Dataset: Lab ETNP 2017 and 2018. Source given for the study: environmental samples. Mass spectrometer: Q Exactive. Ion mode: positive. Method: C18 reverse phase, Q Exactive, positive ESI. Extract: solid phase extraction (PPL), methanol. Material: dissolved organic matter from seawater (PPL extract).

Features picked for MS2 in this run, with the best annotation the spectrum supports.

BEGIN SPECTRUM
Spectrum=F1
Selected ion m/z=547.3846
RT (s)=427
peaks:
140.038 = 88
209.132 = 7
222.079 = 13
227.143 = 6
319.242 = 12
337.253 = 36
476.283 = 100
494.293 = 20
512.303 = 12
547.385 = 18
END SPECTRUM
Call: Unknown.

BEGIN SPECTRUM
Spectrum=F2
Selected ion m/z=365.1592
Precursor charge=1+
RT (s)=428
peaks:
157.101 = 46 <C12H13+>
171.117 = 47 <C13H15+>
227.107 = 63 <C15H15O2+>
241.123 = 46 <C16H17O2+>
259.133 = 57 <C16H19O3+>
287.129 = 70 <C17H19O4+ loss of C2H6O3>
287.164 = 46 <C18H23O3+ loss of CH2O4>
347.149 = 56 <C19H23O6+ loss of H2O>
347.186 = 52
365.158 = 100 <precursor>
END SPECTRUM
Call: Ion formula C19H25O7+; adduct and structure open.

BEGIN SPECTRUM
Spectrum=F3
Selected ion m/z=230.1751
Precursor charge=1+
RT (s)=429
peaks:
85.065 = 4 <C5H9O+>
88.112 = 19 <C5H14N+>
111.044 = 6 <C6H7O2+>
115.075 = 4
129.055 = 4
170.154 = 85 <C10H20NO+ loss of C2H4O2>
198.149 = 100 <C11H20NO2+ loss of CH4O>
230.172 = 5
END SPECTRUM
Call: Ion C12H24NO3+, likely [M+H]+ of C12H23NO3; structure open. Class: Fatty Acyls.

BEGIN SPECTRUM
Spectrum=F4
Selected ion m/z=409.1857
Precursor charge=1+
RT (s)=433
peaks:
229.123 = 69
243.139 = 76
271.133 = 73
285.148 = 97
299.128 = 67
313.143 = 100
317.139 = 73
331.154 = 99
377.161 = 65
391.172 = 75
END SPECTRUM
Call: No annotation.

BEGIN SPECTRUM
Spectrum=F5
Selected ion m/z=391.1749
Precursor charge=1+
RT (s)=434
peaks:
149.023 = 100 <C8H5O3+>
167.034 = 9 <C8H7O4+>
271.133 = 6 <C17H19O3+>
285.149 = 6 <C18H21O3+>
299.128 = 6 <C18H19O4+ loss of C3H8O3>
313.144 = 9 <C19H21O4+ loss of C2H6O3>
327.159 = 6 <C20H23O4+ loss of CH2O2 + H2O>
331.154 = 6 <C19H23O5+ loss of C2H4O2>
373.162 = 8
391.175 = 18 <precursor>
END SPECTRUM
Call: Ion formula C21H27O7+; adduct and structure open.

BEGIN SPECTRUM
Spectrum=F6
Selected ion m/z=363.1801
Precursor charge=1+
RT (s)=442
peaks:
243.138 = 39 <C16H19O2+>
257.154 = 45 <C17H21O2+>
285.113 = 43 <C17H17O4+ loss of C3H10O2>
285.149 = 58 <C18H21O3+ loss of C2H6O3>
299.165 = 48 <C19H23O3+ loss of CH2O2 + H2O>
303.160 = 40 <C18H23O4+ loss of C2H4O2>
317.175 = 47 <C19H25O4+ loss of CH2O2>
331.156 = 45
345.170 = 100 <C20H25O5+ loss of H2O>
363.181 = 90 <precursor>
END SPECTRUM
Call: Ion C20H27O6+, likely [M+H]+ of C20H26O6; structure open.

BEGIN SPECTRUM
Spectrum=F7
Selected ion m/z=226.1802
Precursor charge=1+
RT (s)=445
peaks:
81.070 = 26 <C6H9+>
83.086 = 22 <C6H11+>
95.086 = 21 <C7H11+>
97.101 = 16 <C7H13+>
107.086 = 19 <C8H11+>
121.101 = 17 <C9H13+>
163.148 = 34 <C12H19+ loss of CH5NO2>
180.175 = 78 <C12H22N+ loss of CH2O2>
181.159 = 12 <C12H21O+ loss of CH3NO>
226.180 = 100 <precursor>
END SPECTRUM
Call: Level 3: related to the [M+H-H2O]+ ion of Brassylic acid, O=C(O)CCCCCCCCCCCC(=O)O, with +HN -O (-0.9840 Da). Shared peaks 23, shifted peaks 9. That gives C13H24NO2+. Reads as O replaced by NH (such as acid to amide). The link is tentative.

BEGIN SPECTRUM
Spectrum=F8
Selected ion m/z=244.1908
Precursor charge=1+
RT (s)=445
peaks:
81.070 = 8 <C6H9+>
83.086 = 7 <C6H11+>
95.085 = 7 <C7H11+>
107.085 = 7 <C8H11+>
121.101 = 6 <C9H13+>
163.148 = 15 <C12H19+ loss of CH7NO3>
180.175 = 31 <C12H22N+ loss of CH2O2 + H2O>
181.159 = 6 <C12H21O+ loss of CH5NO2>
208.169 = 5 <C13H22NO+ loss of 2 H2O>
226.180 = 100 <C13H24NO2+ loss of H2O>
END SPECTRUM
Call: Ion C13H26NO3+, likely [M+H]+ of C13H25NO3; structure open. Class: Fatty Acyls.
Chance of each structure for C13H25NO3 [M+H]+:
  13-amino-13-oxotridecanoic acid, NC(=O)CCCCCCCCCCCC(=O)O (in silico) (0.21)
  none of these (0.79)

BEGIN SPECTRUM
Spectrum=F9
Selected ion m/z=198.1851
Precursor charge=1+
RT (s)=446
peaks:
81.070 = 46 <C6H9+>
83.086 = 43 <C6H11+>
91.054 = 58 <C7H7+>
97.065 = 38 <C6H9O+>
107.086 = 45 <C8H11+ loss of C4H13NO>
135.117 = 100 <C10H15+ loss of C2H9NO>
152.143 = 91 <C10H18N+ loss of C2H6O>
153.127 = 41 <C10H17O+ loss of C2H7N>
163.148 = 55 <C12H19+ loss of H2O + NH3>
198.185 = 46 <precursor>
END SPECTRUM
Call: Ion C12H24NO+, likely [M+H]+ of C12H23NO; structure open.

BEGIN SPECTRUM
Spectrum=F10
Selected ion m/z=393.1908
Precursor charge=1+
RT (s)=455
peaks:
227.107 = 62 <C15H15O2+>
241.123 = 62 <C16H17O2+>
255.138 = 78 <C17H19O2+>
269.154 = 79 <C18H21O2+>
283.133 = 67 <C18H19O3+>
297.149 = 72 <C19H21O3+ loss of C2H8O4>
315.159 = 100 <C19H23O4+ loss of C2H6O3>
329.175 = 59 <C20H25O4+ loss of CH2O2 + H2O>
375.180 = 85 <C21H27O6+ loss of H2O>
393.194 = 87 <precursor>
END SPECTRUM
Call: Ion C21H29O7+, likely [M+H]+ of C21H28O7; structure open.

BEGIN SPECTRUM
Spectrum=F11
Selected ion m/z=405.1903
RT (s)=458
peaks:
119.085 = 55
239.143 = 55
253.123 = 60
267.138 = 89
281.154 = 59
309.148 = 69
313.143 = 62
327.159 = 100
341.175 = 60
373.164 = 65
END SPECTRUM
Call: Not annotated.

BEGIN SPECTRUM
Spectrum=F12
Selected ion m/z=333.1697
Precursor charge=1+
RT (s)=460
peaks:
171.116 = 43 <C13H15+>
185.132 = 39 <C14H17+>
213.127 = 44 <C15H17O+>
227.143 = 43 <C16H19O+>
255.139 = 46 <C17H19O2+ loss of C2H6O3>
269.153 = 37 <C18H21O2+ loss of CH2O2 + H2O>
273.149 = 39 <C17H21O3+ loss of C2H4O2>
287.164 = 67 <C18H23O3+ loss of CH2O2>
315.159 = 67 <C19H23O4+ loss of H2O>
333.171 = 100 <precursor>
END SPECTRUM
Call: Ion formula C19H25O5+; adduct and structure open.

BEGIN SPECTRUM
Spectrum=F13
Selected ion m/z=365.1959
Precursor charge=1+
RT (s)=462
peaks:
159.116 = 62 <C12H15+>
245.118 = 65 <C15H17O3+>
259.133 = 71 <C16H19O3+>
259.170 = 70 <C17H23O2+>
273.149 = 67 <C17H21O3+ loss of C3H8O3>
287.128 = 100 <C17H19O4+ loss of C3H10O2>
287.164 = 82 <C18H23O3+ loss of C2H6O3>
301.180 = 68 <C19H25O3+ loss of CH2O2 + H2O>
305.139 = 65 <C17H21O5+ loss of C3H8O>
347.186 = 96 <C20H27O5+ loss of H2O>
END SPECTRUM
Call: Ion C20H29O6+, likely [M+H]+ of C20H28O6; structure open.

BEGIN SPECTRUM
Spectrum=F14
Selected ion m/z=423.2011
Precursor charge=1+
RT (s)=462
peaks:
225.128 = 63 <C16H17O+>
267.139 = 72
285.149 = 79 <C18H21O3+>
299.165 = 63 <C19H23O3+>
313.144 = 87 <C19H21O4+>
327.159 = 73 <C20H23O4+ loss of C2H8O4>
345.170 = 100 <C20H25O5+ loss of C2H6O3>
373.164 = 64 <C21H25O6+ loss of CH6O2>
405.192 = 69 <C22H29O7+ loss of H2O>
423.207 = 84
END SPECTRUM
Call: Ion C22H31O8+, likely [M+H]+ of C22H30O8; structure open.

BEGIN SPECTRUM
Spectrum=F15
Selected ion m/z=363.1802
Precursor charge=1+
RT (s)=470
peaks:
157.102 = 37 <C12H13+>
197.133 = 34 <C15H17+>
243.138 = 38 <C16H19O2+>
257.153 = 43 <C17H21O2+>
285.148 = 65 <C18H21O3+ loss of C2H6O3>
299.165 = 41 <C19H23O3+ loss of CH2O2 + H2O>
303.159 = 35 <C18H23O4+ loss of C2H4O2>
317.175 = 49 <C19H25O4+ loss of CH2O2>
345.169 = 74 <C20H25O5+ loss of H2O>
363.180 = 100 <precursor>
END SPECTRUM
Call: Ion C20H27O6+, likely [M+H]+ of C20H26O6; structure open.

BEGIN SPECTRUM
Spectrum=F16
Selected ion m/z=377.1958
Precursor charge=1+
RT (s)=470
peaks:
171.117 = 43 <C13H15+>
187.112 = 43 <C13H15O+>
257.154 = 51 <C17H21O2+>
271.169 = 51 <C18H23O2+>
299.165 = 63 <C19H23O3+ loss of C2H6O3>
313.180 = 47 <C20H25O3+ loss of CH2O2 + H2O>
317.138 = 49 <C18H21O5+ loss of C3H8O>
345.171 = 46 <C20H25O5+ loss of CH4O>
359.187 = 72 <C21H27O5+ loss of H2O>
377.197 = 100 <precursor>
END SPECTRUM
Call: Ion C21H29O6+, likely [M+H]+ of C21H28O6; structure open.

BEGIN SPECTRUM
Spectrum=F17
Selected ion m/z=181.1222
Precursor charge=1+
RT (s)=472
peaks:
93.070 = 4 <C7H9+ loss of C4H8O2>
95.086 = 6 <C7H11+ loss of C4H6O2>
107.086 = 10 <C8H11+ loss of C3H6O2>
121.101 = 7 <C9H13+ loss of C2H4O2>
123.080 = 3 <C8H11O+ loss of C3H6O>
135.117 = 21 <C10H15+ loss of CH2O2>
139.075 = 4 <C8H11O2+ loss of C3H6>
145.101 = 4 <C11H13+ loss of 2 H2O>
163.112 = 15 <C11H15O+ loss of H2O>
181.122 = 100 <precursor>
END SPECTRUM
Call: Neutral formula C11H16O2 ([M+H]+); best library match Dihydroactinidiolide, SMILES CC1(C)CCCC2(C)OC(=O)C=C12.

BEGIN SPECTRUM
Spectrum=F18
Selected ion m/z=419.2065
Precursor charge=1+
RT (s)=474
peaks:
171.116 = 41 <C13H15+>
173.096 = 43 <C12H13O+>
187.111 = 42 <C13H15O+>
281.154 = 42 <C19H21O2+>
299.165 = 46 <C19H23O3+>
313.180 = 47 <C20H25O3+>
323.165 = 49 <C21H23O3+ loss of C2H8O4>
341.176 = 66 <C21H25O4+ loss of C2H6O3>
401.197 = 44 <C23H29O6+ loss of H2O>
419.209 = 100 <precursor>
END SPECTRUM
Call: Ion formula C23H31O7+; adduct and structure open.

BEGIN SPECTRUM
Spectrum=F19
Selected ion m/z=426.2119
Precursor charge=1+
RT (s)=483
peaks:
101.060 = 100 <C5H9O2+>
271.133 = 30
299.128 = 36 <C18H19O4+>
313.144 = 32 <C19H21O4+>
331.154 = 50 <C19H23O5+ loss of C2H9NO3>
359.149 = 46 <C20H23O6+ loss of CH9NO2>
363.181 = 28 <C20H27O6+ loss of CH5NO2>
377.159 = 63 <C20H25O7+ loss of CH7NO>
391.173 = 55
409.184 = 37
END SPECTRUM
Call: Ion C21H32NO8+, likely [M+NH4]+ of C21H28O8; structure open.

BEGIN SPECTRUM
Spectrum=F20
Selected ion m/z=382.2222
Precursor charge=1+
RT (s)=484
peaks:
88.076 = 12
139.076 = 10 <C8H11O2+>
217.122 = 9 <C14H17O2+>
273.185 = 20 <C18H25O2+>
291.196 = 19 <C18H27O3+ loss of C2H5NO3>
301.179 = 19 <C19H25O3+ loss of CH7NO3>
305.139 = 11 <C17H21O5+ loss of C3H11NO>
319.190 = 23 <C19H27O4+ loss of CH5NO2>
347.186 = 100 <C20H27O5+ loss of H2O + NH3>
365.197 = 54 <C20H29O6+ loss of NH3>
END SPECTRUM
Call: Ion formula C20H32NO6+; adduct and structure open.
